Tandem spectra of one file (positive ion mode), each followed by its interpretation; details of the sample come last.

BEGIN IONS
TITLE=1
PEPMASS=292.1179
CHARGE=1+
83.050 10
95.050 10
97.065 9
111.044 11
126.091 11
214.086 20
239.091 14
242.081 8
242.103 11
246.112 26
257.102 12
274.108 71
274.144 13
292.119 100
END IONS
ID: Composition C15H18NO5+; not identified further. Elutes at 192 s.
Peaks:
  m/z 83.050 C5H7O+
  m/z 95.050 C6H7O+
  m/z 97.065 C6H9O+
  m/z 111.044 C6H7O2+
  m/z 126.091 C7H12NO+
  m/z 214.086 C13H12NO2+
  m/z 239.091 C12H15O5+
  m/z 242.081 C14H12NO3+
  m/z 242.103 C11H16NO5+
  m/z 274.108 C15H16NO4+
  m/z 292.119 C15H18NO5+ (precursor)

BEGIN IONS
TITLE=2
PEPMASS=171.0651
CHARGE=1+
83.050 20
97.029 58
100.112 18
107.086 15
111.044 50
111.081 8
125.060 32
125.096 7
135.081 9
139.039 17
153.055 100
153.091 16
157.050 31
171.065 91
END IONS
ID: Composition C8H11O4+; not identified further. Elutes at 193 s.
Peaks:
  m/z 83.050 C5H7O+
  m/z 97.029 C5H5O2+
  m/z 111.044 C6H7O2+
  m/z 125.060 C7H9O2+
  m/z 139.039 C7H7O3+
  m/z 153.055 C8H9O3+
  m/z 157.050 C7H9O4+
  m/z 171.065 C8H11O4+ (precursor)

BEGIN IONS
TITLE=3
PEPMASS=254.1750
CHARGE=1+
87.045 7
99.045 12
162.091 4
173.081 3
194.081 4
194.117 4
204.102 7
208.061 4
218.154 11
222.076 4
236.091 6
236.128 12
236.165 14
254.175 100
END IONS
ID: Composition C14H24NO3+; not identified further. Elutes at 194 s.
Peaks:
  m/z 87.045 C4H7O2+
  m/z 99.045 C5H7O2+
  m/z 218.154 C14H20NO+
  m/z 236.165 C14H22NO2+
  m/z 254.175 C14H24NO3+ (precursor)

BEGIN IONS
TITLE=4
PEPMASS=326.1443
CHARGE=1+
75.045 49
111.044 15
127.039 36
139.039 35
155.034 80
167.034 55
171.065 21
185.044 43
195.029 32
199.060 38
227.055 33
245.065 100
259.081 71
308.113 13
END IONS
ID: Likely formula C12H20O9 ([M+NH4]+, ion C12H24NO9+). Elutes at 203 s.
Peaks:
  m/z 75.045 C3H7O2+
  m/z 111.044 C6H7O2+
  m/z 127.039 C6H7O3+
  m/z 139.039 C7H7O3+
  m/z 155.034 C7H7O4+
  m/z 167.034 C8H7O4+
  m/z 171.065 C8H11O4+
  m/z 195.029 C9H7O5+
  m/z 199.060 C9H11O5+
  m/z 227.055 C10H11O6+
  m/z 245.065 C10H13O7+
  m/z 259.081 C11H15O7+

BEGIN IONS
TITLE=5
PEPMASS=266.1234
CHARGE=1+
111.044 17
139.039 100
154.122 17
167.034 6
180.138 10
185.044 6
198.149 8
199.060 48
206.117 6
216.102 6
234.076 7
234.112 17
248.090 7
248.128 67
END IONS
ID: Likely formula C10H16O7 ([M+NH4]+, ion C10H20NO7+). Elutes at 207 s.
Peaks:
  m/z 111.044 C6H7O2+
  m/z 139.039 C7H7O3+
  m/z 154.122 C9H16NO+
  m/z 167.034 C8H7O4+
  m/z 185.044 C8H9O5+
  m/z 199.060 C9H11O5+

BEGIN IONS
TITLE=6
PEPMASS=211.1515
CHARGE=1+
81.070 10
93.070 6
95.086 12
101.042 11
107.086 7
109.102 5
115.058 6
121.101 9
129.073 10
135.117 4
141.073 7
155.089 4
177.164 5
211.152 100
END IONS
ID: Composition C13H23S+; not identified further. Elutes at 208 s.
Peaks:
  m/z 81.070 C6H9+
  m/z 93.070 C7H9+
  m/z 95.086 C7H11+
  m/z 101.042 C5H9S+
  m/z 107.086 C8H11+
  m/z 109.102 C8H13+
  m/z 115.058 C6H11S+
  m/z 121.101 C9H13+
  m/z 129.073 C7H13S+
  m/z 135.117 C10H15+
  m/z 141.073 C8H13S+
  m/z 155.089 C9H15S+
  m/z 177.164 C13H21+
  m/z 211.152 C13H23S+ (precursor)

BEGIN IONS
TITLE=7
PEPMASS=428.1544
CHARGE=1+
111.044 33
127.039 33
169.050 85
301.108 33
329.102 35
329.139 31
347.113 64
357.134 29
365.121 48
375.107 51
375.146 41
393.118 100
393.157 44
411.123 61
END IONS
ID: Likely formula C19H22O10 ([M+NH4]+, ion C19H26NO10+). Elutes at 213 s.
Peaks:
  m/z 111.044 C6H7O2+
  m/z 127.039 C6H7O3+
  m/z 169.050 C8H9O4+
  m/z 301.108 C17H17O5+
  m/z 347.113 C18H19O7+
  m/z 375.107 C19H19O8+
  m/z 393.118 C19H21O9+

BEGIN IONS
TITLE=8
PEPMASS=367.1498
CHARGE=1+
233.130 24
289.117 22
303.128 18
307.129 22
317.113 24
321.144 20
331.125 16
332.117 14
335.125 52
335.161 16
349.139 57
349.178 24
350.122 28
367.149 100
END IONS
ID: Composition C17H23N2O7+; not identified further. Elutes at 213 s.
Peaks:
  m/z 233.130 C13H17N2O2+
  m/z 289.117 C12H19NO7+•
  m/z 307.129 C15H19N2O5+
  m/z 317.113 C16H17N2O5+
  m/z 335.125 C16H19N2O6+
  m/z 349.139 C17H21N2O6+
  m/z 367.149 C17H23N2O7+ (precursor)

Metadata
Source given for the study: environmental samples
Mass spectrometer: Q Exactive
Run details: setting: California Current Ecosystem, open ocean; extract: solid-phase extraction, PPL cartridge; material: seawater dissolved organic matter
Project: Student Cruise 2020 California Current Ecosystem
